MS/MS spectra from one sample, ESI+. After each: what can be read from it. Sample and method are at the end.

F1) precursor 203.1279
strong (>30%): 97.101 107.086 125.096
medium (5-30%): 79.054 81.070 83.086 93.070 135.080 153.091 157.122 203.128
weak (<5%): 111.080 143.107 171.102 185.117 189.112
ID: The ion is C10H19O4+. May be an in-source fragment. RT 554 s.

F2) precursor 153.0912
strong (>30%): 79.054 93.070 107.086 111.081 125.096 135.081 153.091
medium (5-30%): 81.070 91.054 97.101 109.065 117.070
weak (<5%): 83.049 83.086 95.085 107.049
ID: The ion is C9H13O2+. May be an in-source fragment. RT 555 s.

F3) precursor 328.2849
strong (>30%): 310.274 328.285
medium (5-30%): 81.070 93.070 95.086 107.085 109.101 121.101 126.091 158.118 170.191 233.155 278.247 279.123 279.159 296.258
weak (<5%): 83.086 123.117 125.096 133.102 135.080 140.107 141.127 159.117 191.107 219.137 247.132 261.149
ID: The ion is C19H38NO3+. RT 557 s.

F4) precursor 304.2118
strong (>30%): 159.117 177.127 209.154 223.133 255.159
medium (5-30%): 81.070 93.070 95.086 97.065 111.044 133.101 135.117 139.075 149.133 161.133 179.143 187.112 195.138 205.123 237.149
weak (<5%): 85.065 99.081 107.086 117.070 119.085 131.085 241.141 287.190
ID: The ion is C15H30NO5+. RT 559 s.

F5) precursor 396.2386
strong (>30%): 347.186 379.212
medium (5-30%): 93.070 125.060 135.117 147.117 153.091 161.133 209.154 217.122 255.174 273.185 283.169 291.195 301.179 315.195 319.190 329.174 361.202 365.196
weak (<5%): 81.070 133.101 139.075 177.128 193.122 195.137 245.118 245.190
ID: Ion C21H34NO6+, likely [M+NH4]+ of C21H30O6; structure open. RT 560 s.

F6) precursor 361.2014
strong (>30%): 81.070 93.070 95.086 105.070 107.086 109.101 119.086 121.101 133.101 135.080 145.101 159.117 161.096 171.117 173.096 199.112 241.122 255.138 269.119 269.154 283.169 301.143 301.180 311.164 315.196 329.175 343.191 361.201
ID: The ion is C21H29O5+. RT 560 s.

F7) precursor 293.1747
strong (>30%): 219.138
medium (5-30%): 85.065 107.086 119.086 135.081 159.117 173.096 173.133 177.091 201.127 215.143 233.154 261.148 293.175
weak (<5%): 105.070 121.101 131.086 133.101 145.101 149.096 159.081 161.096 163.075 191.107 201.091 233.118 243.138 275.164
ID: The ion is C17H25O4+. RT 560 s.

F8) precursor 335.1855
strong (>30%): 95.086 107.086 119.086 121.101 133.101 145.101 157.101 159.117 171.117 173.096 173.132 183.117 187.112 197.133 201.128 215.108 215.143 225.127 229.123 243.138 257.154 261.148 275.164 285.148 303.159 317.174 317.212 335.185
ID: The ion is C19H27O5+. RT 561 s.

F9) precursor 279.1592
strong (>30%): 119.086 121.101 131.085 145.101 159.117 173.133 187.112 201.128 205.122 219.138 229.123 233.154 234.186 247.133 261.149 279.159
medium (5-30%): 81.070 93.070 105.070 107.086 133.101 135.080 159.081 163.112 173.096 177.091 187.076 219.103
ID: The ion is C16H23O4+. RT 561 s.

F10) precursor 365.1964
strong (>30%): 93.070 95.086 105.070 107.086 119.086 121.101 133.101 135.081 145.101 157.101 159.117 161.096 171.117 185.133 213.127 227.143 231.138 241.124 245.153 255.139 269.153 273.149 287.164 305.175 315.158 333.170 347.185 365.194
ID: Ion C20H29O6+, likely [M+H]+ of C20H28O6; structure open. RT 562 s.

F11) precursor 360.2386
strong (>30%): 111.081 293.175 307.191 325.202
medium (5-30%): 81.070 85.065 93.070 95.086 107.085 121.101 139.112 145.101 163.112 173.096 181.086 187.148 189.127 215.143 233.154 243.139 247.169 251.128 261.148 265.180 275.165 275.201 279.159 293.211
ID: Ion C18H34NO6+, likely [M+NH4]+ of C18H30O6; structure open. RT 564 s.

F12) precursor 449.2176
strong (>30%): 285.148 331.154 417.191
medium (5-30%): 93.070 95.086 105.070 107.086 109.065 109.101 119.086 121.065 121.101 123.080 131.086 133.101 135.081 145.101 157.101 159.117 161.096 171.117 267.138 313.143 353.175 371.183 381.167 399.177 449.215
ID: Ion C24H33O8+, likely [M+H]+ of C24H32O8; structure open. RT 565 s.

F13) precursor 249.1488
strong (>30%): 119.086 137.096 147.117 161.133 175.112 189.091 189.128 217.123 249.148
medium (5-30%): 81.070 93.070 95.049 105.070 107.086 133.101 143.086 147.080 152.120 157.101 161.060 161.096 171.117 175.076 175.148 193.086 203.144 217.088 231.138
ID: The ion is C15H21O3+. RT 565 s.

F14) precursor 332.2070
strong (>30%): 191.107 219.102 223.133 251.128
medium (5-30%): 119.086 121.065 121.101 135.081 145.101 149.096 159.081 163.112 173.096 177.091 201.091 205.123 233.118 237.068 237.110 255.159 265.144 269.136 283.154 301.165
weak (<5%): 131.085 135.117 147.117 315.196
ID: Ion C16H30NO6+, likely [M+NH4]+ of C16H26O6; structure open. RT 565 s.

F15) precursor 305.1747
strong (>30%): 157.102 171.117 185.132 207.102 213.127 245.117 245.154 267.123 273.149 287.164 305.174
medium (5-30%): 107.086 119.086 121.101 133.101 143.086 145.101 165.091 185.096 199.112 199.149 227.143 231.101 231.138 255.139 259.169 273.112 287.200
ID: The ion is C18H25O4+. RT 566 s.

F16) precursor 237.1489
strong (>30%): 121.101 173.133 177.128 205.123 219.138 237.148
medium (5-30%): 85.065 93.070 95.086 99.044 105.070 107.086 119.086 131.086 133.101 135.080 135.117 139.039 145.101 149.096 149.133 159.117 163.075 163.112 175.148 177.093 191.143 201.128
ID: Ion C14H21O3+, likely [M+H]+ of C14H20O3; structure open. RT 567 s.

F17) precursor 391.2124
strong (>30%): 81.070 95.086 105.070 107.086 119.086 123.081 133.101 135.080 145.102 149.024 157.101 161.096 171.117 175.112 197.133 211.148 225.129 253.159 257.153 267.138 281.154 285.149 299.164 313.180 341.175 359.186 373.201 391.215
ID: No confident match or formula. RT 569 s.

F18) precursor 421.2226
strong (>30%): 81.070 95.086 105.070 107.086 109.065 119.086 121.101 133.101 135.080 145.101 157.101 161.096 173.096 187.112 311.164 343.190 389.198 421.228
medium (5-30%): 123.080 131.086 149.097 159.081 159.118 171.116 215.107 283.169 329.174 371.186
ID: Unknown. RT 570 s.

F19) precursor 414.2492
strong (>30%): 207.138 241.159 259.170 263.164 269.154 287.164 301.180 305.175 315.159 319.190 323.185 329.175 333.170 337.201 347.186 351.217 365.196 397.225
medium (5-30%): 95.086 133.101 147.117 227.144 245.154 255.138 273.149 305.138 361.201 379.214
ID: Ion C21H36NO7+, likely [M+NH4]+ of C21H32O7; structure open. RT 571 s.

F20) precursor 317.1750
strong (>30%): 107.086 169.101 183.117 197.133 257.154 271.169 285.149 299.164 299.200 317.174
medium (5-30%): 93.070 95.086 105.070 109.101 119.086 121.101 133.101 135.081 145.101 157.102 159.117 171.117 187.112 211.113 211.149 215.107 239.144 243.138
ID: The ion is C19H25O4+. RT 572 s.

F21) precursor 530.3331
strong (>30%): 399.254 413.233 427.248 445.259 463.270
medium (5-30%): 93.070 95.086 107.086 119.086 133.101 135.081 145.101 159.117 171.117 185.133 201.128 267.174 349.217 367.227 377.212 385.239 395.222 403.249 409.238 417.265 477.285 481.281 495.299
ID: Ion C27H48NO9+, likely [M+NH4]+ of C27H44O9; structure open. RT 572 s.

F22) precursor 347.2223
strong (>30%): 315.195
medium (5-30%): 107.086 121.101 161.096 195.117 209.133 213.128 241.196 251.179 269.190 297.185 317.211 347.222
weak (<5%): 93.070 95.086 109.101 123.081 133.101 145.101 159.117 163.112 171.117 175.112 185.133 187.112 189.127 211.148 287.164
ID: Ion C21H31O4+, likely [M+H]+ of C21H30O4; structure open. RT 575 s.

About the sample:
Source given for the study: environmental samples
Acquired on: Q Exactive
Preparation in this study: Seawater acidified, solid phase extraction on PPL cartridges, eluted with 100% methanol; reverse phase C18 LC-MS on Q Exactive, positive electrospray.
Extract: solid phase extraction (PPL), methanol
Material: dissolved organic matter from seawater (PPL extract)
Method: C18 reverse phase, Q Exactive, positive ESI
Project: Lab ETNP 2017 and 2018
Keywords: DOM, marine metabolomes
